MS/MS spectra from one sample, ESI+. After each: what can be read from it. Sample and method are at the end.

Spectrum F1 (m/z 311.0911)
247.0752:100[C17H11O2+ (CH2O2 + H2O lost)] 311.0907:80[precursor] 265.0851:15[C17H13O3+ (CH2O2 lost)] 248.0791:11 211.0753:8[C14H11O2+ (C4H4O3 lost)] 107.0492:7[C7H7O+] 219.0807:7[C16H11O+ (C2H4O4 lost)] 237.0909:5[C16H13O2+ (C2H2O3 lost)] 210.0670:4 293.0789:4
ID: C18H15O5+; most likely C18H14O5 as [M+H]+. No structure assigned. Estimated probability 0.97. Elutes at 3.2 min.

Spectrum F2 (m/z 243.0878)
243.0876:100[precursor] 172.0868:19[C10H10N3+ (C2HNO2 lost)] 216.0769:18[C11H10N3O2+ (HCN lost)] 200.0814:3[C11H10N3O+ (HNCO lost)] 198.0661:3[C11H8N3O+ (CH3NO lost)] 174.1026:1 157.8821:1 103.9357:1
ID: [M+H]+ of C12H10N4O2: lumichrome, Cc1cc2nc3[nH]c(=O)[nH]c(=O)c3nc2cc1C. Likely class: Pteridines and derivatives. Estimated probability 0.95. Elutes at 3.2 min.
Possible structures for C12H10N4O2 [M+H]+ (probability): lumichrome, Cc1cc2nc3[nH]c(=O)[nH]c(=O)c3nc2cc1C, p=95%; none of these, p=5%

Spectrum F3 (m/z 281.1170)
281.1169:100[precursor] 107.0491:87[C7H7O+ (C11H10O2 lost)] 263.1064:34[C18H15O2+ (H2O lost)] 187.0753:33[C12H11O2+ (C6H6O lost)] 133.0648:25[C9H9O+ (C9H8O2 lost)] 161.0596:22[C10H9O2+ (C8H8O lost)] 145.0648:19[C10H9O+ (C8H8O2 lost)] 239.1067:9[C16H15O2+ (C2H2O lost)] 159.0805:5[C11H11O+ (C7H6O2 lost)] 264.1103:4
ID: The ion is C18H17O3+. Estimated probability 1.00. Elutes at 3.2 min.

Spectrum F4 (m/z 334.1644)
281.1169:100[C18H17O3+ (2 H2O + NH3 lost)] 133.0648:64[C9H9O+] 107.0489:45[C7H7O+] 187.0758:28[C12H11O2+ (C6H13NO3 lost)] 263.1070:21[C18H15O2+ (H9NO3 lost)] 205.0865:12[C12H13O3+ (C6H11NO2 lost)] 145.0653:11[C10H9O+ (C8H15NO4 lost)] 282.1212:9 239.1067:8[C16H15O2+ (C2H9NO3 lost)] 179.0701:7[C10H11O3+ (C8H13NO2 lost)]
ID: C18H24NO5+; most likely C18H20O5 as [M+NH4]+. No structure assigned. Estimated probability 0.97. Elutes at 3.3 min.

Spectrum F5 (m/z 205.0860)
145.0647:100[C10H9O+ (C2H4O2 lost)] 205.0858:28[precursor] 187.0753:26[C12H11O2+ (H2O lost)] 159.0806:17[C11H11O+ (CH2O2 lost)] 146.0683:6
ID: The ion is C12H13O3+. Estimated probability 1.00. Elutes at 3.3 min.

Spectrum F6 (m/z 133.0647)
133.0648:100[precursor] 105.0699:47[C8H9+ (CO lost)] 86.0966:10 91.0543:5[C7H7+ (C2H2O lost)] 72.9374:5 103.0542:2[C8H7+ (CH2O lost)] 79.0544:2 115.0544:1 69.9384:1
ID: Formula only (level 4): ion C9H9O+; adduct uncertain. Co-elutes with F3, which gives this ion as a fragment: possibly formed in the source. Elutes at 3.3 min.

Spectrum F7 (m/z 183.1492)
72.0810:100[C4H10N+ (C6H9NO lost)] 118.9674:26 136.0752:23 164.0704:18 113.9637:9 166.0864:9 138.0912:8[C8H12NO+ (C2H7N lost)] 57.0703:7[C4H9+ (C6H10N2O lost)] 150.9578:7 60.9580:6
ID: The ion is C10H19N2O+. Estimated probability 0.98. Elutes at 3.3 min.

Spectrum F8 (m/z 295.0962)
295.0960:100[precursor] 253.0858:27[C16H13O3+ (C2H2O lost)] 267.1012:23[C17H15O3+ (CO lost)] 225.0910:20[C15H13O2+ (C3H2O2 lost)] 249.0907:12[C17H13O2+ (CH2O2 lost)] 277.0849:7[C18H13O3+ (H2O lost)] 221.0962:5[C16H13O+ (C2H2O3 lost)] 254.0897:3 211.0755:2[C14H11O2+ (C4H4O2 lost)] 268.1039:2
ID: The ion is C18H15O4+. Estimated probability 1.00. Elutes at 3.4 min.

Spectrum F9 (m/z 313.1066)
295.0960:100[C18H15O4+ (H2O lost)] 253.0857:89[C16H13O3+ (C2H4O2 lost)] 313.1064:86[precursor] 225.0911:39[C15H13O2+ (C3H4O3 lost)] 267.1011:31[C17H15O3+ (CH2O2 lost)] 249.0907:13[C17H13O2+ (CH2O2 + H2O lost)] 296.0993:11 254.0900:8 211.0755:7[C14H11O2+ (C4H6O3 lost)] 271.0961:6[C16H15O4+ (C2H2O lost)]
ID: C18H17O5+; most likely C18H16O5 as [M+H]+. No structure assigned. Estimated probability 0.90. Elutes at 3.4 min.

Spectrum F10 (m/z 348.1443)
295.0960:100[C18H15O4+ (2 H2O + NH3 lost)] 267.1017:31[C17H15O3+ (CH7NO3 lost)] 249.0904:11[C17H13O2+ (CH9NO4 lost)] 296.0989:10 313.1058:9[C18H17O5+ (H2O + NH3 lost)] 225.0912:6[C15H13O2+ (C3H9NO4 lost)] 221.0964:5[C16H13O+ (C2H9NO5 lost)] 253.0866:4[C16H13O3+ (C2H9NO3 lost)] 268.1046:2
ID: The ion is C18H22NO6+. Estimated probability 0.99. Elutes at 3.4 min.

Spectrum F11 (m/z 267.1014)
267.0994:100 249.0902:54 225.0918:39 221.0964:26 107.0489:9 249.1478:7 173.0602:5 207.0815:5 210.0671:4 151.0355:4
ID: No annotation. Elutes at 3.4 min.

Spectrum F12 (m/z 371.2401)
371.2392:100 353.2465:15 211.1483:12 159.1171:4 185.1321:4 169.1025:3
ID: Not annotated. Elutes at 3.5 min.

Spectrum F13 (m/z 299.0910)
107.0491:100[C7H7O+ (C10H8O4 lost)] 253.0859:23[C16H13O3+ (CH2O2 lost)] 239.0707:18[C15H11O3+ (C2H4O2 lost)] 281.0807:10[C17H13O4+ (H2O lost)] 161.0591:3 123.0441:3 193.0499:3 108.0530:3 187.0393:3 253.1936:3
ID: The ion is C17H15O5+. Estimated probability 1.00. Elutes at 3.5 min.

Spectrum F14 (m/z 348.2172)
348.2172:100[precursor] 230.1544:29[C15H20NO+ (C5H10O3 lost)] 101.0597:8[C5H9O2+] 248.1638:6[C15H22NO2+ (C5H8O2 lost)] 109.1016:5[C8H13+] 81.0698:5[C6H9+] 67.0546:5[C5H7+] 231.1615:4[C15H21NO+•] 55.0546:4[C4H7+] 159.0872:4
ID: The ion is C20H30NO4+. Estimated probability 0.98. Elutes at 3.5 min.

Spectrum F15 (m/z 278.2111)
278.2113:100[precursor] 178.1591:49[C12H20N+ (C5H8O2 lost)] 101.0599:10[C5H9O2+ (C12H19N lost)] 55.0548:9[C4H7+] 80.9481:6 81.0701:6[C6H9+ (C11H19NO2 lost)] 100.0907:5 169.9175:4 215.0183:4 83.0496:4[C5H7O+ (C12H21NO lost)]
ID: The ion is C17H28NO2+. Estimated probability 1.00. Elutes at 3.5 min.

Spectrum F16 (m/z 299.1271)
133.0647:100[C9H9O+ (C9H10O3 lost)] 107.0491:72[C7H7O+ (C11H12O3 lost)] 263.1060:19[C18H15O2+ (2 H2O lost)] 281.1154:13 134.0680:9 149.0596:8[C9H9O2+ (C9H10O2 lost)] 299.1285:8[precursor] 235.1118:6[C17H15O+ (CH2O2 + H2O lost)] 145.0645:6[C10H9O+ (C8H10O3 lost)] 245.0968:5[C18H13O+ (3 H2O lost)]
ID: Level 2: Enterolactone | C18H18O4 | [M+H]+ | O=C1OCC(Cc2cccc(O)c2)C1Cc1cccc(O)c1. Class: Furanoid lignans. Elutes at 3.6 min.

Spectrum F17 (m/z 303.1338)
180.1017:100[C10H14NO2+ (C6H5NO2 lost)] 257.1283:48[C15H17N2O2+ (CH2O2 lost)] 285.1231:29[C16H17N2O3+ (H2O lost)] 124.0757:28[C7H10NO+ (C9H9NO3 lost)] 243.1113:8 229.1335:6[C14H17N2O+ (C2H2O3 lost)] 284.7163:5
ID: C16H19N2O4+; most likely C16H18N2O4 as [M+H]+. No structure assigned. Estimated probability 0.93. Elutes at 3.6 min.
Possible structures for C16H18N2O4 [M+H]+ (probability): C=CC1=C(C)C(=CC2=C(C)C(CCC(=O)O)C(=O)N2)NC1=O, p=17%; none of these, p=83%

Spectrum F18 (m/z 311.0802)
311.0802:100[precursor] 156.0767:92[C6H10N3O2+ (C6H5NO2S lost)] 156.0113:75[C6H6NO2S+ (C6H9N3O2 lost)] 108.0443:43[C6H6NO+] 245.1030:18[C12H13N4O2+ (H2O2S lost)] 218.0230:13[C6H8N3O4S+ (C6H7N lost)] 68.0498:7 92.0494:6[C6H6N+] 155.0688:5 154.0611:4[C6H8N3O2+ (C6H7NO2S lost)]
ID: Level 2: Sulfadimethoxine | C12H14N4O4S | [M+H]+ | COc1cc(NS(=O)(=O)c2ccc(N)cc2)nc(OC)n1 Ambiguous: Sulfadoxine (COc1ncnc(NS(=O)(=O)c2ccc(N)cc2)c1OC) fits too. Belongs to Benzenoids > Benzene and substituted derivatives. Elutes at 3.6 min.

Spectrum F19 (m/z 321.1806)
168.1018:100[C9H14NO2+ (C8H11NO2 lost)] 150.0913:83[C9H12NO+ (C8H13NO3 lost)] 108.0807:57[C7H10N+] 178.0862:52[C10H12NO2+ (C7H13NO2 lost)] 126.0912:51[C7H12NO+ (C10H13NO3 lost)] 275.1746:32[C16H23N2O2+ (CH2O2 lost)] 303.1699:28[C17H23N2O3+ (H2O lost)] 83.0853:23[C6H11+] 136.0755:23[C8H10NO+ (C9H15NO3 lost)] 196.0972:23[C10H14NO3+ (C7H11NO lost)]
ID: C17H25N2O4+; most likely C17H24N2O4 as [M+H]+. No structure assigned. Estimated probability 0.92. Elutes at 3.7 min.

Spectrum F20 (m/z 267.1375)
107.0491:100[C7H7O+ (C11H12O lost)] 133.0646:28[C9H9O+ (C9H10O lost)] 267.1374:27[precursor] 147.0806:24[C10H11O+ (C8H8O lost)] 159.0806:16[C11H11O+ (C7H8O lost)] 121.0651:6[C8H9O+ (C10H10O lost)] 173.0961:5[C12H13O+ (C6H6O lost)] 80.1122:3 86.9153:3 58.9419:3
ID: The ion is C18H19O2+. Estimated probability 1.00. Elutes at 3.7 min.

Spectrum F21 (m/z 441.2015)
177.0546:100[C10H9O3+ feruloyl acylium] 265.1543:23[C14H21N2O3+ (C10H8O3 lost)] 145.0285:23[C9H5O2+] 178.0585:5 100.8514:4 70.9265:4 53.0350:3
ID: [M+H]+ of C24H28N2O6: Diferuloyl putrescine, COc1cc(C=CC(=O)NCCCCNC(=O)C=Cc2ccc(O)c(OC)c2)ccc1O. Likely class: Cinnamic acids and derivatives. Estimated probability 0.94. Elutes at 3.8 min.
Possible structures for C24H28N2O6 [M+H]+ (probability): Diferuloyl putrescine, COc1cc(C=CC(=O)NCCCCNC(=O)C=Cc2ccc(O)c(OC)c2)ccc1O, p=94%; none of these, p=6%

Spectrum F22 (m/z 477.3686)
477.3689:100[precursor] 72.0811:40[C4H10N+] 460.3448:27 335.2379:26 307.2422:25 95.0859:24[C7H11+] 159.1171:23[C12H15+] 126.0224:21 253.1961:20[C19H25+] 131.0860:16[C10H11+]
ID: The ion is C28H49N2O4+. Likely class: Steroids and steroid derivatives. Estimated probability 0.99. Elutes at 3.8 min.

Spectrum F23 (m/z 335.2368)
335.2371:100[precursor] 317.2266:25[C24H29+ (H2O lost)] 81.0700:9[C6H9+] 209.1328:8[C16H17+ (C8H14O lost)] 159.1169:5[C12H15+ (C12H16O lost)] 223.1486:5[C17H19+ (C7H12O lost)] 95.0855:5[C7H11+] 213.1635:5[C16H21+ (C8H10O lost)] 275.1805:5[C21H23+ (C3H8O lost)] 157.1010:4[C12H13+ (C12H18O lost)]
ID: Tentative composition C24H31O+. Estimated probability 0.54. Elutes at 3.9 min.

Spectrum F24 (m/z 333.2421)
333.2433:100[precursor] 315.2325:38[C21H31O2+ (H2O lost)] 81.0701:25[C6H9+] 147.1171:20[C11H15+ (C10H18O3 lost)] 297.2214:19[C21H29O+ (2 H2O lost)] 159.1169:17[C12H15+ (C9H18O3 lost)] 149.1324:17[C11H17+ (C10H16O3 lost)] 133.1014:16[C10H13+] 119.0858:15[C9H11+] 145.1007:15[C11H13+ (C10H20O3 lost)]
ID: C21H33O3+; most likely C21H32O3 as [M+H]+. No structure assigned. Likely class: Steroids and steroid derivatives. Estimated probability 0.87. Elutes at 4.0 min.
Possible structures for C21H32O3 [M+H]+ (probability): Alfaxalone, CC(=O)C1CCC2C3CCC4CC(O)CCC4(C)C3C(=O)CC12C, p=30%; CC(=O)C1=CCC2C3CCC4CC(O)C(O)CC4(C)C3CCC12C, p=13%; 21-Hydroxypregnenolone, CC12CCC(O)CC1=CCC1C2CCC2(C)C(C(=O)CO)CCC12, p=12%; CC(=O)C1CCC2C3CC(O)=C4CC(O)CCC4(C)C3CCC12C, p=8%; none of these, p=37%

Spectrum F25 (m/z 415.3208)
415.3200:100[precursor] 397.3096:49[C27H41O2+ (H2O lost)] 379.2995:31[C27H39O+ (2 H2O lost)] 145.1011:25[C11H13+] 107.0854:21[C8H11+] 109.1012:20[C8H13+] 159.1169:20[C12H15+] 81.0701:10[C6H9+] 253.1958:9[C19H25+ (C8H18O3 lost)] 157.1013:9[C12H13+]
ID: The ion is C27H43O3+. Likely class: Steroids and steroid derivatives. Estimated probability 1.00. Elutes at 4.0 min.

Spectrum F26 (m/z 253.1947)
253.1952:100[precursor] 159.1168:13[C12H15+ (C7H10 lost)] 197.1324:11[C15H17+ (C4H8 lost)] 143.0855:9[C11H11+ (C8H14 lost)] 157.1009:8[C12H13+ (C7H12 lost)] 171.1168:7[C13H15+ (C6H10 lost)] 105.0699:6[C8H9+ (C11H16 lost)] 145.1014:4[C11H13+ (C8H12 lost)] 185.1323:3[C14H17+ (C5H8 lost)] 135.1168:2[C10H15+ (C9H10 lost)]
ID: The ion is C19H25+. Estimated probability 1.00. Elutes at 4.0 min.

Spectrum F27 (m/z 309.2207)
309.2209:100[precursor] 291.2111:22[C22H27+ (H2O lost)] 251.1786:13[C19H23+ (C3H6O lost)] 185.1329:8[C14H17+ (C8H12O lost)] 281.2259:7[C21H29+ (CO lost)] 263.0809:7 95.0857:7[C7H11+] 253.1945:6[C19H25+ (C3H4O lost)] 145.1016:6[C11H13+ (C11H16O lost)] 235.1474:6[C18H19+ (C4H10O lost)]
ID: The ion is C22H29O+. Estimated probability 0.97. Elutes at 4.0 min.

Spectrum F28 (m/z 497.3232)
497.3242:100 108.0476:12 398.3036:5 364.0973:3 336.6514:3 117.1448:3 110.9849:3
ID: No annotation. Elutes at 4.0 min.

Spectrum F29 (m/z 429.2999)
429.3023:100[precursor] 411.2901:77[C27H39O3+ (H2O lost)] 225.1640:16[C17H21+] 95.0855:13[C7H11+] 119.0853:12[C9H11+] 365.2824:11[C26H37O+ (CH2O2 + H2O lost)] 157.1013:10[C12H13+] 197.1330:10[C15H17+] 161.1323:10[C12H17+] 159.1172:9[C12H15+]
ID: The ion is C27H41O4+. Estimated probability 1.00. Elutes at 4.1 min.

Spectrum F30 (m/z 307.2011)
182.1174:100[C10H16NO2+ (C7H11NO lost)] 122.0963:34[C8H12N+ (C9H15NO3 lost)] 247.1801:19[C15H23N2O+ (C2H4O2 lost)] 164.1070:9[C10H14NO+ (C7H13NO2 lost)] 183.1206:8 307.2015:8[precursor] 126.0912:7[C7H12NO+ (C10H15NO2 lost)] 83.0857:4[C6H11+]
ID: Tentative composition C17H27N2O3+. Estimated probability 0.51. Elutes at 4.1 min.

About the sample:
Organism: Rattus
Mass spectrometer: Q Exactive
Preparation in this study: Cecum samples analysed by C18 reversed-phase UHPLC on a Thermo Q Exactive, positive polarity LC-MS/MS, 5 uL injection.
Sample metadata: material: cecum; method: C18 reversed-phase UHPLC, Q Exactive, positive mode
Title: SEED - Rat Cecum
MassIVE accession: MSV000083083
